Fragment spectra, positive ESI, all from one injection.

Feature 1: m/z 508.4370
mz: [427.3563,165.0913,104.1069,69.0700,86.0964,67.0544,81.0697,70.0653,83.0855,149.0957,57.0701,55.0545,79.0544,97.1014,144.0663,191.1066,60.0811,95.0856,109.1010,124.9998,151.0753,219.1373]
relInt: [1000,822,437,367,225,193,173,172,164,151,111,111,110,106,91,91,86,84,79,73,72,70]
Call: Ion formula probably C31H58NO4+. Observed at 514 s.
Peak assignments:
- 55.0545: C4H7+
- 57.0701: C4H9+
- 67.0544: C5H7+
- 69.0700: C5H9+
- 79.0544: C6H7+
- 81.0697: C6H9+
- 83.0855: C6H11+
- 95.0856: C7H11+
- 97.1014: C7H13+
- 109.1010: C8H13+
- 149.0957: C10H13O+
- 151.0753: C9H11O2+
- 165.0913: C10H13O2+
- 191.1066: C12H15O2+
- 219.1373: C14H19O2+
- 427.3563: C29H47O2+ (C2H11NO2 lost)

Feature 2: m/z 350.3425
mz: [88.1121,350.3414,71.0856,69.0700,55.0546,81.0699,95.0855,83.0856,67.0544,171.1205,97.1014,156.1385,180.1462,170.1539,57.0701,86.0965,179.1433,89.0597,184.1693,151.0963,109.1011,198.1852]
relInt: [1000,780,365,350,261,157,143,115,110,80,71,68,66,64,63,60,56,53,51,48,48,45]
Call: [M+H]+ of C23H43NO. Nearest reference: *NCCCCC with * = one 18:2 acyl chain; the fit is partial. Double-bond position and branching are not determined. Observed at 535 s.
Peak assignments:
- 55.0546: C4H7+
- 57.0701: C4H9+
- 67.0544: C5H7+
- 69.0700: C5H9+
- 71.0856: C5H11+
- 81.0699: C6H9+
- 83.0856: C6H11+
- 86.0965: C5H12N+
- 88.1121: C5H14N+
- 95.0855: C7H11+
- 97.1014: C7H13+
- 109.1011: C8H13+
- 156.1385: C9H18NO+
- 170.1539: C10H20NO+
- 184.1693: C11H22NO+
- 198.1852: C12H24NO+
- 350.3414: precursor

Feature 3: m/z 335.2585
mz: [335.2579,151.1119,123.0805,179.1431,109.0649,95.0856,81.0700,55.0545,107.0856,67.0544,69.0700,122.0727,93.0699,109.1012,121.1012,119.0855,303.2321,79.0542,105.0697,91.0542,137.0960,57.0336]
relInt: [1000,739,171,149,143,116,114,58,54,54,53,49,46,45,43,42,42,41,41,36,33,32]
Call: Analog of FA 18:4; mass difference +58.0419, +C3H6O. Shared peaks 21, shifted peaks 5. So [M+H]+ of C21H34O3. Treat the relationship as a lead only. Observed at 482 s.
Peak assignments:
- 55.0545: C4H7+
- 67.0544: C5H7+
- 69.0700: C5H9+
- 79.0542: C6H7+
- 81.0700: C6H9+
- 91.0542: C7H7+
- 93.0699: C7H9+
- 95.0856: C7H11+
- 105.0697: C8H9+
- 107.0856: C8H11+
- 109.0649: C7H9O+
- 109.1012: C8H13+
- 119.0855: C9H11+
- 121.1012: C9H13+
- 123.0805: C8H11O+
- 137.0960: C9H13O+
- 151.1119: C10H15O+
- 179.1431: C12H19O+
- 335.2579: precursor

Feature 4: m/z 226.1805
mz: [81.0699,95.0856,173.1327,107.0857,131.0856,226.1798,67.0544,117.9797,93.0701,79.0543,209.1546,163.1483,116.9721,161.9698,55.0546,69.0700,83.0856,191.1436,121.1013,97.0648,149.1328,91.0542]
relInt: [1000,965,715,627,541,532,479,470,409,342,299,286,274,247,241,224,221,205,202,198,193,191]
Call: Ion formula C13H24NO2+; adduct and structure open. Observed at 517 s.
Peak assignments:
- 55.0546: C4H7+
- 67.0544: C5H7+
- 69.0700: C5H9+
- 79.0543: C6H7+
- 81.0699: C6H9+
- 83.0856: C6H11+
- 91.0542: C7H7+
- 93.0701: C7H9+
- 95.0856: C7H11+
- 97.0648: C6H9O+
- 107.0857: C8H11+
- 121.1013: C9H13+
- 131.0856: C10H11+ (C3H13NO2 lost)
- 149.1328: C11H17+ (C2H7NO2 lost)
- 163.1483: C12H19+ (CH5NO2 lost)
- 173.1327: C13H17+ (2 H2O + NH3 lost)
- 191.1436: C13H19O+ (H2O + NH3 lost)
- 209.1546: C13H21O2+ (NH3 lost)
- 226.1798: precursor

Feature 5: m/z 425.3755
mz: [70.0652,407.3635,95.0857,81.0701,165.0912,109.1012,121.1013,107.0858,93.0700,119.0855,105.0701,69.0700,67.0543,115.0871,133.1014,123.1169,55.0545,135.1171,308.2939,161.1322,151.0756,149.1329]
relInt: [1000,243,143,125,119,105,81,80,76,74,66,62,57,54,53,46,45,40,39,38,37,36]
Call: Ion C25H49N2O3+; neutral C25H48N2O3, RDBE 3; structure open. Observed at 511 s.
Peak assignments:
- 55.0545: C4H7+
- 67.0543: C5H7+
- 69.0700: C5H9+
- 70.0652: C4H8N+
- 81.0701: C6H9+
- 93.0700: C7H9+
- 95.0857: C7H11+
- 105.0701: C8H9+
- 107.0858: C8H11+
- 109.1012: C8H13+
- 115.0871: C5H11N2O+
- 119.0855: C9H11+
- 121.1013: C9H13+
- 123.1169: C9H15+
- 133.1014: C10H13+
- 165.0912: C10H13O2+
- 407.3635: C25H47N2O2+ (H2O lost)

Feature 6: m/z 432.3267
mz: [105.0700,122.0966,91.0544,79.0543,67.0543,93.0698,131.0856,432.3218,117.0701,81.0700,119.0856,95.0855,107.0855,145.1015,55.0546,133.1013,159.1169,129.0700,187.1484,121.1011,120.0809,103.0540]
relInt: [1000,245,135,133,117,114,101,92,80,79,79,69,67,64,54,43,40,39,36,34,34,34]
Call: Ion C30H42NO+, likely [M+H]+ of C30H41NO; structure open. Observed at 521 s.
Peak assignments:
- 55.0546: C4H7+
- 67.0543: C5H7+
- 79.0543: C6H7+
- 81.0700: C6H9+
- 91.0544: C7H7+
- 93.0698: C7H9+
- 95.0855: C7H11+
- 105.0700: C8H9+
- 107.0855: C8H11+
- 117.0701: C9H9+
- 119.0856: C9H11+
- 122.0966: C8H12N+
- 131.0856: C10H11+
- 133.1013: C10H13+
- 145.1015: C11H13+
- 432.3218: precursor

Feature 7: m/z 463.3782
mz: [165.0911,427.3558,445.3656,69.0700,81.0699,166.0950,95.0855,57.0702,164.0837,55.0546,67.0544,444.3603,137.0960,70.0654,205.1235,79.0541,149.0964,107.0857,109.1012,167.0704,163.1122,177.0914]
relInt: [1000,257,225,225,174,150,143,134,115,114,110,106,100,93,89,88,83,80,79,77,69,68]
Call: Ion formula C29H51O4+; adduct and structure open. Likely class: Prenol lipids. Observed at 515 s.
Peak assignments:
- 55.0546: C4H7+
- 57.0702: C4H9+
- 67.0544: C5H7+
- 69.0700: C5H9+
- 79.0541: C6H7+
- 81.0699: C6H9+
- 95.0855: C7H11+
- 107.0857: C8H11+
- 109.1012: C8H13+
- 137.0960: C9H13O+
- 149.0964: C10H13O+
- 163.1122: C11H15O+
- 164.0837: C10H12O2+•
- 165.0911: C10H13O2+
- 167.0704: C9H11O3+
- 177.0914: C11H13O2+
- 427.3558: C29H47O2+ (2 H2O lost)
- 444.3603: C29H48O3+•

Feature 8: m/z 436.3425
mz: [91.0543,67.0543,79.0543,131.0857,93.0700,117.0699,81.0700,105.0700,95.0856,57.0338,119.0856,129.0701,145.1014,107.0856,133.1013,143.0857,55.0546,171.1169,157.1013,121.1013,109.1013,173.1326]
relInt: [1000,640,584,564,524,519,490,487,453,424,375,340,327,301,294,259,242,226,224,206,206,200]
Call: Ion formula C26H46NO4+; adduct and structure open. Observed at 485 s.
Peak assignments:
- 55.0546: C4H7+
- 57.0338: C3H5O+
- 67.0543: C5H7+
- 79.0543: C6H7+
- 81.0700: C6H9+
- 91.0543: C7H7+
- 93.0700: C7H9+
- 95.0856: C7H11+
- 105.0700: C8H9+
- 107.0856: C8H11+
- 109.1013: C8H13+
- 117.0699: C9H9+
- 119.0856: C9H11+
- 121.1013: C9H13+
- 129.0701: C10H9+
- 131.0857: C10H11+
- 133.1013: C10H13+
- 143.0857: C11H11+
- 145.1014: C11H13+
- 157.1013: C12H13+
- 171.1169: C13H15+
- 173.1326: C13H17+

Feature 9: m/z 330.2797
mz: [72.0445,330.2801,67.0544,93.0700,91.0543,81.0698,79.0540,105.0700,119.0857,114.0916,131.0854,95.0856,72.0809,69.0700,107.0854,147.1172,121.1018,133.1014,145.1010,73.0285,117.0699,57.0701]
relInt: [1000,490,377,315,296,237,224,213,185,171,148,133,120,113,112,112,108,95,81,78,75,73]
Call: Ion formula C22H36NO+; adduct and structure open. Observed at 495 s.
Peak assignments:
- 57.0701: C4H9+
- 67.0544: C5H7+
- 69.0700: C5H9+
- 72.0445: C3H6NO+
- 72.0809: C4H10N+
- 79.0540: C6H7+
- 81.0698: C6H9+
- 91.0543: C7H7+
- 93.0700: C7H9+
- 95.0856: C7H11+
- 105.0700: C8H9+
- 107.0854: C8H11+
- 114.0916: C6H12NO+
- 117.0699: C9H9+
- 119.0857: C9H11+
- 121.1018: C9H13+
- 131.0854: C10H11+
- 133.1014: C10H13+
- 145.1010: C11H13+
- 147.1172: C11H15+
- 330.2801: precursor

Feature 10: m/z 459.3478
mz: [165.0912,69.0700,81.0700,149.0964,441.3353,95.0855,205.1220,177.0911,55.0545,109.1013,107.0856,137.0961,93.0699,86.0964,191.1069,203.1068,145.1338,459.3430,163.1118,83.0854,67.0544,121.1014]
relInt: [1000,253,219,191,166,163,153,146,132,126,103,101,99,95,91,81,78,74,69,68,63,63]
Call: Ion formula C29H47O4+; adduct and structure open. Likely class: Prenol lipids. Observed at 501 s.
Peak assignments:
- 55.0545: C4H7+
- 67.0544: C5H7+
- 69.0700: C5H9+
- 81.0700: C6H9+
- 83.0854: C6H11+
- 93.0699: C7H9+
- 95.0855: C7H11+
- 107.0856: C8H11+
- 109.1013: C8H13+
- 121.1014: C9H13+
- 137.0961: C9H13O+
- 149.0964: C10H13O+
- 163.1118: C11H15O+
- 165.0912: C10H13O2+
- 177.0911: C11H13O2+
- 191.1069: C12H15O2+
- 203.1068: C13H15O2+
- 205.1220: C13H17O2+
- 441.3353: C29H45O3+ (H2O lost)
- 459.3430: precursor

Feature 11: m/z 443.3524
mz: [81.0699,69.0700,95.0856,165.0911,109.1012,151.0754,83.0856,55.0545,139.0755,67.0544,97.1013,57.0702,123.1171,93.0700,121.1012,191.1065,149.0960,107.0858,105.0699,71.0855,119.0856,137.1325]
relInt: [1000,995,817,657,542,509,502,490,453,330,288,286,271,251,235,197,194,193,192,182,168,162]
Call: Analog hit: ergocalciferol | C=C1CCC(O)CC1=CC=C1CCCC2(C)C1CCC2C(C)C=CC(C)C(C)C | [M+H]+ | delta +46.0055 | +CH2O2. 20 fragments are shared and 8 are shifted. Ion C29H47O3+, neutral C29H46O3. Treat the relationship as a lead only. Observed at 499 s.
Peak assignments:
- 55.0545: C4H7+
- 57.0702: C4H9+
- 67.0544: C5H7+
- 69.0700: C5H9+
- 71.0855: C5H11+
- 81.0699: C6H9+
- 83.0856: C6H11+
- 93.0700: C7H9+
- 95.0856: C7H11+
- 97.1013: C7H13+
- 105.0699: C8H9+
- 107.0858: C8H11+
- 109.1012: C8H13+
- 119.0856: C9H11+
- 121.1012: C9H13+
- 123.1171: C9H15+
- 139.0755: C8H11O2+
- 151.0754: C9H11O2+
- 165.0911: C10H13O2+
- 191.1065: C12H15O2+

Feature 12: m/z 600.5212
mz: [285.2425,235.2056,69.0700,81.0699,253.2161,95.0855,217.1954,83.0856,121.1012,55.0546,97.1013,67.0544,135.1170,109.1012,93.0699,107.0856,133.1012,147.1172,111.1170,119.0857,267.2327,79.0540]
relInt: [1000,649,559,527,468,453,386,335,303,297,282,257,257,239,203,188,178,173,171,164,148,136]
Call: Ion C35H70NO6+, likely [M+NH4]+ of C35H66O6; structure open. Observed at 541 s.
Peak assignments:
- 55.0546: C4H7+
- 67.0544: C5H7+
- 69.0700: C5H9+
- 79.0540: C6H7+
- 81.0699: C6H9+
- 83.0856: C6H11+
- 93.0699: C7H9+
- 95.0855: C7H11+
- 97.1013: C7H13+
- 107.0856: C8H11+
- 109.1012: C8H13+
- 111.1170: C8H15+
- 119.0857: C9H11+
- 121.1012: C9H13+
- 133.1012: C10H13+
- 135.1170: C10H15+
- 147.1172: C11H15+
- 217.1954: C16H25+
- 235.2056: C16H27O+
- 253.2161: C16H29O2+
- 267.2327: C17H31O2+
- 285.2425: C17H33O3+

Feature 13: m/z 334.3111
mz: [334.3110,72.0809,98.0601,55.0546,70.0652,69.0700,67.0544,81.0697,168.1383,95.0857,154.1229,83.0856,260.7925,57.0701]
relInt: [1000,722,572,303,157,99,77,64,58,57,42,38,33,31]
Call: Ion formula C22H40NO+; adduct and structure open. Likely class: Pyrrolidines. Observed at 529 s.
Peak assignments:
- 55.0546: C4H7+
- 57.0701: C4H9+
- 67.0544: C5H7+
- 69.0700: C5H9+
- 70.0652: C4H8N+
- 72.0809: C4H10N+
- 81.0697: C6H9+
- 83.0856: C6H11+
- 95.0857: C7H11+
- 98.0601: C5H8NO+
- 154.1229: C9H16NO+
- 168.1383: C10H18NO+
- 334.3110: precursor

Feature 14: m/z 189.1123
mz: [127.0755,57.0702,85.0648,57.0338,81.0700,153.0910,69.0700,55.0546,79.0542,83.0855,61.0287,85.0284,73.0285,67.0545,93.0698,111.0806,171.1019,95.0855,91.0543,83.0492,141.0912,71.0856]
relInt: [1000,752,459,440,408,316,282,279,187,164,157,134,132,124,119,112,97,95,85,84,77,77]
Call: Ion formula C9H17O4+; adduct and structure open. Observed at 485 s.
Peak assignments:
- 55.0546: C4H7+
- 57.0338: C3H5O+
- 57.0702: C4H9+
- 61.0287: C2H5O2+
- 67.0545: C5H7+
- 69.0700: C5H9+
- 71.0856: C5H11+
- 73.0285: C3H5O2+
- 79.0542: C6H7+
- 81.0700: C6H9+
- 83.0492: C5H7O+
- 83.0855: C6H11+
- 85.0284: C4H5O2+
- 85.0648: C5H9O+
- 91.0543: C7H7+ (C2H10O4 lost)
- 93.0698: C7H9+ (C2H8O4 lost)
- 95.0855: C7H11+ (C2H6O4 lost)
- 111.0806: C7H11O+ (C2H6O3 lost)
- 127.0755: C7H11O2+ (C2H6O2 lost)
- 141.0912: C8H13O2+ (CH4O2 lost)
- 153.0910: C9H13O2+ (2 H2O lost)
- 171.1019: C9H15O3+ (H2O lost)

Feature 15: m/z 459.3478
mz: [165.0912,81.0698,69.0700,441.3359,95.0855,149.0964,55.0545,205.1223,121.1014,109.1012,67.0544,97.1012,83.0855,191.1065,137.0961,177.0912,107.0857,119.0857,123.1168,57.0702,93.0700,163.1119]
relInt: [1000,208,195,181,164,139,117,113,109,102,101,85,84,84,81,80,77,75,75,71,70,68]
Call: Ion formula C29H47O4+; adduct and structure open. Likely class: Prenol lipids. Observed at 531 s.
Peak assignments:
- 55.0545: C4H7+
- 57.0702: C4H9+
- 67.0544: C5H7+
- 69.0700: C5H9+
- 81.0698: C6H9+
- 83.0855: C6H11+
- 93.0700: C7H9+
- 95.0855: C7H11+
- 97.1012: C7H13+
- 107.0857: C8H11+
- 109.1012: C8H13+
- 119.0857: C9H11+
- 121.1014: C9H13+
- 123.1168: C9H15+
- 137.0961: C9H13O+
- 149.0964: C10H13O+
- 163.1119: C11H15O+
- 165.0912: C10H13O2+
- 177.0912: C11H13O2+
- 191.1065: C12H15O2+
- 205.1223: C13H17O2+
- 441.3359: C29H45O3+ (H2O lost)

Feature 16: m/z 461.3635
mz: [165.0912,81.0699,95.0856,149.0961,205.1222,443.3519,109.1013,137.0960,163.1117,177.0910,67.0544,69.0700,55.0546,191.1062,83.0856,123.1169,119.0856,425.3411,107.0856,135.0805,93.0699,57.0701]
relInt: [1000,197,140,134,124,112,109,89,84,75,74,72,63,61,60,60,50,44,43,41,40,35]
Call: Ion formula C29H49O4+; adduct and structure open. Likely class: Prenol lipids. Observed at 472 s.
Peak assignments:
- 55.0546: C4H7+
- 67.0544: C5H7+
- 69.0700: C5H9+
- 81.0699: C6H9+
- 83.0856: C6H11+
- 95.0856: C7H11+
- 107.0856: C8H11+
- 109.1013: C8H13+
- 119.0856: C9H11+
- 123.1169: C9H15+
- 135.0805: C9H11O+
- 137.0960: C9H13O+
- 149.0961: C10H13O+
- 163.1117: C11H15O+
- 165.0912: C10H13O2+
- 177.0910: C11H13O2+
- 191.1062: C12H15O2+
- 205.1222: C13H17O2+
- 425.3411: C29H45O2+ (2 H2O lost)
- 443.3519: C29H47O3+ (H2O lost)

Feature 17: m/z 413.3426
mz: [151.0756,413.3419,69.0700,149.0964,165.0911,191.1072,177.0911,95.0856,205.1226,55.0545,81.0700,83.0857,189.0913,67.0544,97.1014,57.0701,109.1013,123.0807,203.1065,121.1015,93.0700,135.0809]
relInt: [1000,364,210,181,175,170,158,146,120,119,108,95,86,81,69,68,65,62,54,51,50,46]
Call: Ion formula C28H45O2+; adduct and structure open. Likely class: Prenol lipids. Observed at 533 s.
Peak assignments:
- 55.0545: C4H7+
- 57.0701: C4H9+
- 67.0544: C5H7+
- 69.0700: C5H9+
- 81.0700: C6H9+
- 83.0857: C6H11+
- 93.0700: C7H9+
- 95.0856: C7H11+
- 97.1014: C7H13+
- 109.1013: C8H13+
- 121.1015: C9H13+
- 123.0807: C8H11O+
- 135.0809: C9H11O+
- 149.0964: C10H13O+
- 151.0756: C9H11O2+
- 165.0911: C10H13O2+
- 177.0911: C11H13O2+
- 189.0913: C12H13O2+
- 191.1072: C12H15O2+
- 203.1065: C13H15O2+
- 205.1226: C13H17O2+
- 413.3419: precursor

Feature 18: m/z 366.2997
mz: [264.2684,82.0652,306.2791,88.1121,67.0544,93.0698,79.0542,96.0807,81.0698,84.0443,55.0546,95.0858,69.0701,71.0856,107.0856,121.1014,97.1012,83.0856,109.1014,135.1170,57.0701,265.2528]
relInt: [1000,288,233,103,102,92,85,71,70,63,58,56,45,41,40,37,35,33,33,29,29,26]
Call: Ion formula C22H40NO3+; adduct and structure open. Observed at 494 s.
Peak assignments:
- 55.0546: C4H7+
- 67.0544: C5H7+
- 69.0701: C5H9+
- 71.0856: C5H11+
- 79.0542: C6H7+
- 81.0698: C6H9+
- 82.0652: C5H8N+
- 84.0443: C4H6NO+
- 88.1121: C5H14N+
- 93.0698: C7H9+
- 95.0858: C7H11+
- 96.0807: C6H10N+
- 264.2684: C18H34N+
- 306.2791: C20H36NO+ (C2H4O2 lost)

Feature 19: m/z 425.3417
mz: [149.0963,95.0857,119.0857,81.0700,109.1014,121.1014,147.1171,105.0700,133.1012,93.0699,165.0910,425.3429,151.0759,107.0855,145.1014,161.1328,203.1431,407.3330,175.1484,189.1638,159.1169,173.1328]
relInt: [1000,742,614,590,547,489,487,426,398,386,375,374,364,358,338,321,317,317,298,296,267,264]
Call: Level 4: C29H45O2+. Observed at 469 s.
Peak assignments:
- 81.0700: C6H9+
- 93.0699: C7H9+
- 95.0857: C7H11+
- 105.0700: C8H9+
- 107.0855: C8H11+
- 109.1014: C8H13+
- 119.0857: C9H11+
- 121.1014: C9H13+
- 133.1012: C10H13+
- 145.1014: C11H13+
- 147.1171: C11H15+
- 149.0963: C10H13O+
- 151.0759: C9H11O2+
- 159.1169: C12H15+
- 161.1328: C12H17+
- 165.0910: C10H13O2+
- 173.1328: C13H17+
- 175.1484: C13H19+
- 189.1638: C14H21+
- 203.1431: C14H19O+
- 407.3330: C29H43O+ (H2O lost)
- 425.3429: precursor

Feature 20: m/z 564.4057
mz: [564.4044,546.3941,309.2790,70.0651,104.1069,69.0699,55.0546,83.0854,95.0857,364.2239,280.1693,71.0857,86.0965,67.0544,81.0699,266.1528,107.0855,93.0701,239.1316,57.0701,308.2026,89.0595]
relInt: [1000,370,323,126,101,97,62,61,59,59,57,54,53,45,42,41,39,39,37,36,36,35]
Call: Ion formula C36H54NO4+; adduct and structure open. Observed at 536 s.
Peak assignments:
- 55.0546: C4H7+
- 57.0701: C4H9+
- 67.0544: C5H7+
- 69.0699: C5H9+
- 70.0651: C4H8N+
- 71.0857: C5H11+
- 81.0699: C6H9+
- 83.0854: C6H11+
- 86.0965: C5H12N+
- 93.0701: C7H9+
- 95.0857: C7H11+
- 104.1069: C5H14NO+
- 107.0855: C8H11+
- 239.1316: C16H17NO+•
- 280.1693: C19H22NO+
- 309.2790: C20H37O2+
- 546.3941: C36H52NO3+ (H2O lost)
- 564.4044: precursor

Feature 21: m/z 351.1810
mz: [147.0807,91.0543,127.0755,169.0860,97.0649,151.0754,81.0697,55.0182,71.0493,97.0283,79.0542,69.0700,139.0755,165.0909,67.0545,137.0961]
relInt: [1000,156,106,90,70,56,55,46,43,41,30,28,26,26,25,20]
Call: Ion formula C19H27O6+; adduct and structure open. Observed at 486 s.
Peak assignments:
- 55.0182: C3H3O+
- 71.0493: C4H7O+
- 81.0697: C6H9+
- 91.0543: C7H7+
- 97.0283: C5H5O2+
- 97.0649: C6H9O+
- 127.0755: C7H11O2+
- 147.0807: C10H11O+
- 151.0754: C9H11O2+
- 169.0860: C9H13O3+

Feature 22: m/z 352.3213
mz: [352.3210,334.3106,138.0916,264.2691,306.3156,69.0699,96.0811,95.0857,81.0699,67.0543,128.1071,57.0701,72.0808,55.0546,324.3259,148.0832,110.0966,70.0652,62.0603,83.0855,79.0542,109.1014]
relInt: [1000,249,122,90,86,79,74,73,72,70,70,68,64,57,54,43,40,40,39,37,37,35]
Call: Ion formula C22H42NO2+; adduct and structure open. Observed at 505 s.
Peak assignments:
- 55.0546: C4H7+
- 57.0701: C4H9+
- 62.0603: C2H8NO+
- 67.0543: C5H7+
- 69.0699: C5H9+
- 70.0652: C4H8N+
- 72.0808: C4H10N+
- 79.0542: C6H7+
- 81.0699: C6H9+
- 83.0855: C6H11+
- 95.0857: C7H11+
- 96.0811: C6H10N+
- 109.1014: C8H13+
- 110.0966: C7H12N+
- 128.1071: C7H14NO+
- 138.0916: C8H12NO+
- 264.2691: C18H34N+ (C4H8O2 lost)
- 306.3156: C21H40N+ (CH2O2 lost)
- 324.3259: C21H42NO+ (CO lost)
- 334.3106: C22H40NO+ (H2O lost)
- 352.3210: precursor

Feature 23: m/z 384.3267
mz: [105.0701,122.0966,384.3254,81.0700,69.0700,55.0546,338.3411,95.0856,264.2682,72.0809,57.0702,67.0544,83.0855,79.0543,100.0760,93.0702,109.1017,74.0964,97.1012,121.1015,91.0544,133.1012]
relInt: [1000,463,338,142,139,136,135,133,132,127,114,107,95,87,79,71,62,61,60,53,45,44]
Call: Ion formula C26H42NO+; adduct and structure open. Likely class: Fatty Acyls. Observed at 529 s.
Peak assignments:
- 55.0546: C4H7+
- 57.0702: C4H9+
- 67.0544: C5H7+
- 69.0700: C5H9+
- 72.0809: C4H10N+
- 74.0964: C4H12N+
- 79.0543: C6H7+
- 81.0700: C6H9+
- 83.0855: C6H11+
- 91.0544: C7H7+
- 93.0702: C7H9+
- 95.0856: C7H11+
- 97.1012: C7H13+
- 100.0760: C5H10NO+
- 105.0701: C8H9+
- 109.1017: C8H13+
- 121.1015: C9H13+
- 122.0966: C8H12N+
- 133.1012: C10H13+
- 264.2682: C18H34N+
- 384.3254: precursor

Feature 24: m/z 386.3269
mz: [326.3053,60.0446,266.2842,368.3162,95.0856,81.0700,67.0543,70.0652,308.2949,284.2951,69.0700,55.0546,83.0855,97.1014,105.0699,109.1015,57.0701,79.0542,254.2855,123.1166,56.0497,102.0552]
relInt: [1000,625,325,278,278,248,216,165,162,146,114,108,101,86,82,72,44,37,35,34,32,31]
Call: Ion formula C22H44NO4+; adduct and structure open. Likely class: Carboxylic acids and derivatives. Observed at 510 s.
Peak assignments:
- 55.0546: C4H7+
- 57.0701: C4H9+
- 60.0446: C2H6NO+
- 67.0543: C5H7+
- 69.0700: C5H9+
- 70.0652: C4H8N+
- 81.0700: C6H9+
- 83.0855: C6H11+
- 95.0856: C7H11+
- 97.1014: C7H13+
- 105.0699: C8H9+
- 109.1015: C8H13+
- 266.2842: C18H36N+
- 284.2951: C18H38NO+
- 308.2949: C20H38NO+ (C2H6O3 lost)
- 326.3053: C20H40NO2+ (C2H4O2 lost)
- 368.3162: C22H42NO3+ (H2O lost)

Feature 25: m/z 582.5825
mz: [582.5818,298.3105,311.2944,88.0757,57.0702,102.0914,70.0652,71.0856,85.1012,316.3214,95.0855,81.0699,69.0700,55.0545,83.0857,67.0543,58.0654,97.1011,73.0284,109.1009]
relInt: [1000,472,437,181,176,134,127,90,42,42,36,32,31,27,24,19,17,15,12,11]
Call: Ion formula C37H76NO3+; adduct and structure open. Observed at 514 s.
Peak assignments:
- 55.0545: C4H7+
- 57.0702: C4H9+
- 67.0543: C5H7+
- 69.0700: C5H9+
- 71.0856: C5H11+
- 81.0699: C6H9+
- 83.0857: C6H11+
- 85.1012: C6H13+
- 95.0855: C7H11+
- 298.3105: C19H40NO+
- 311.2944: C20H39O2+
- 316.3214: C19H42NO2+
- 582.5818: precursor

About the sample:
Source: Mus musculus
Instrument: Q Exactive
Sample: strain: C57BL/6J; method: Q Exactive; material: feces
Project: Hyperglycemic Gut Antibiotic Resilience
Tags: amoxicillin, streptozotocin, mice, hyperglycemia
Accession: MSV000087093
